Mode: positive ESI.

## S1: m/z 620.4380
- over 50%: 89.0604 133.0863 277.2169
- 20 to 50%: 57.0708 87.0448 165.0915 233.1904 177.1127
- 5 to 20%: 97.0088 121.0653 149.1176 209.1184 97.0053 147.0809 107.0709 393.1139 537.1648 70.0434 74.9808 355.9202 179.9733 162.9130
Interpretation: Level 3: related to the [M+NH4]+ ion of Nonoxynol-9, CCCCCCCCCc1ccc(OCCOCCOCCOCCOCCOCCOCCOCCOCCO)cc1, with -CH2 (-14.0157 Da). (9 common, 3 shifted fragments) Likely C32H58O10, observed as [M+NH4]+. The link is tentative. Retention 1.8 min. Energy setting: 27.5.
Assigned peaks: 277.2169 C18H29O2+; 233.1904 C16H25O+; 209.1184 C12H17O3+; 177.1127 C8H17O4+; 165.0915 C10H13O2+; 147.0809 C10H11O+; 133.0863 C6H13O3+; 121.0653 C8H9O+; 107.0709 C4H11O3+; 89.0604 C4H9O2+; 87.0448 C4H7O2+; 57.0708 C4H9+

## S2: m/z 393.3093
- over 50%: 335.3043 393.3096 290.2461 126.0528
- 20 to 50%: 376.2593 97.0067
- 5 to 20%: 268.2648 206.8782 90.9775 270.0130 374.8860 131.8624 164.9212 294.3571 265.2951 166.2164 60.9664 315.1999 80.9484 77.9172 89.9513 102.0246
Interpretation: The ion is C21H42N2NaO3+. Another ion of the same compound would help confirm this. Estimated probability 0.95. Retention 2.0 min. Energy setting: 27.5.
Assigned peaks: 393.3096 precursor; 335.3043 C19H40N2NaO+; 290.2461 C17H33NNaO+; 268.2648 C17H34NO+; 126.0528 C4H9NNaO2+

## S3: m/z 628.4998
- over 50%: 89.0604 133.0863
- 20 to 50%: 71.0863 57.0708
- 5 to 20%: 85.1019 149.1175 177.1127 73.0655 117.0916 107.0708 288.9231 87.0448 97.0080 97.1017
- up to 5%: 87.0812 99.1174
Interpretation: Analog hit: Polidocanol | CCCCCCCCCCCCOCCOCCOCCOCCOCCOCCOCCOCCOCCO | [M+NH4]+ | delta +28.0313 | +C2H4. (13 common, 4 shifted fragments) So [M+NH4]+ of C32H66O10. Reads as C2H4 more (chain two carbons longer, or two methyls). The scaffold is a hypothesis. Retention 4.0 min. Energy setting: 27.5.
Assigned peaks: 177.1127 C8H17O4+; 133.0863 C6H13O3+; 117.0916 C6H13O2+; 107.0708 C4H11O3+; 99.1174 C7H15+; 97.1017 C7H13+; 89.0604 C4H9O2+; 87.0448 C4H7O2+; 85.1019 C6H13+; 73.0655 C4H9O+; 71.0863 C5H11+; 57.0708 C4H9+

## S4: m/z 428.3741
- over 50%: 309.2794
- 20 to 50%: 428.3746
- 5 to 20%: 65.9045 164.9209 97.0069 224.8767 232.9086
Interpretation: The ion is C25H50NO4+. Estimated probability 0.99. Retention 3.1 min. Energy setting: 27.5.
Assigned peaks: 428.3746 precursor; 309.2794 C20H37O2+

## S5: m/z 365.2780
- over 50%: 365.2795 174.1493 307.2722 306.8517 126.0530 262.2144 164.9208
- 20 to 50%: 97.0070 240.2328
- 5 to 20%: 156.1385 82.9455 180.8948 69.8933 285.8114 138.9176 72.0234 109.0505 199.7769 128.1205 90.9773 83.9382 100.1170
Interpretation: [M+Na]+ of C19H38N2O3: Lauramidopropyl betaine, CCCCCCCCCCCC(=O)NCCC[N+](C)(C)CC(=O)[O-], or an isomer much like it. Estimated probability 0.92. Retention 1.3 min. Energy setting: 27.5.
Assigned peaks: 365.2795 precursor; 307.2722 C17H36N2NaO+; 262.2144 C15H29NNaO+; 240.2328 C15H30NO+; 174.1493 C9H20NO2+; 156.1385 C9H18NO+; 126.0530 C4H9NNaO2+
Candidates for C19H38N2O3 [M+Na]+, with the chance of each: Lauramidopropyl betaine, CCCCCCCCCCCC(=O)NCCC[N+](C)(C)CC(=O)[O-]: 0.92; other: 0.08

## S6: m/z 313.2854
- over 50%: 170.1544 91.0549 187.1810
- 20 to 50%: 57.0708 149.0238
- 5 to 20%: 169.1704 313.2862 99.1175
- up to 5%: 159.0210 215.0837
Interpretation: Likely formula C18H36N2O2 ([M+H]+, ion C18H37N2O2+). Estimated probability 0.98. Retention 1.6 min. Energy setting: 27.5.
Assigned peaks: 313.2862 precursor; 187.1810 C10H23N2O+; 170.1544 C10H20NO+; 169.1704 C10H21N2+; 99.1175 C7H15+; 91.0549 C7H7+; 57.0708 C4H9+

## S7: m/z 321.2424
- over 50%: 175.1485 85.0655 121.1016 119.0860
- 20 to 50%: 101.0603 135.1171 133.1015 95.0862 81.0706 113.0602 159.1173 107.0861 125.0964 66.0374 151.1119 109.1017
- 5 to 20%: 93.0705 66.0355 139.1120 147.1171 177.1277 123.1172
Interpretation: Likely formula C20H32O3 ([M+H]+, ion C20H33O3+). Estimated probability 0.75. Retention 1.2 min. Energy setting: 27.5.
Assigned peaks: 177.1277 C12H17O+; 175.1485 C13H19+; 159.1173 C12H15+; 151.1119 C10H15O+; 147.1171 C11H15+; 139.1120 C9H15O+; 135.1171 C10H15+; 133.1015 C10H13+; 125.0964 C8H13O+; 123.1172 C9H15+; 121.1016 C9H13+; 119.0860 C9H11+; 113.0602 C6H9O2+; 109.1017 C8H13+; 107.0861 C8H11+; 101.0603 C5H9O2+; 95.0862 C7H11+; 93.0705 C7H9+; 85.0655 C5H9O+; 81.0706 C6H9+

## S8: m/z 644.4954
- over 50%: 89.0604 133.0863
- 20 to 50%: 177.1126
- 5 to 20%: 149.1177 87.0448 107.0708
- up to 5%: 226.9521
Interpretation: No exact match. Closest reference: Polidocanol, CCCCCCCCCCCCOCCOCCOCCOCCOCCOCCOCCOCCOCCO ([M+NH4]+ 600.4681), shifted by +44.0262 (+C2H4O). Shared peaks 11, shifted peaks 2. Ion C32H70NO11+, neutral C32H66O11. The link is tentative. Retention 2.1 min. Energy setting: 27.5.
Assigned peaks: 177.1126 C8H17O4+; 133.0863 C6H13O3+; 107.0708 C4H11O3+; 89.0604 C4H9O2+; 87.0448 C4H7O2+

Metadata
Source: Homo sapiens
Instrument: Thermo Q Exactive Orbitrap
Strain: TERT-hWA
Method: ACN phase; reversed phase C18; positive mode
Treatment: adipogenic differentiation cocktail
Extract: ACN phase
Material: Adipocyte spheroids
Time: day 6
Dataset: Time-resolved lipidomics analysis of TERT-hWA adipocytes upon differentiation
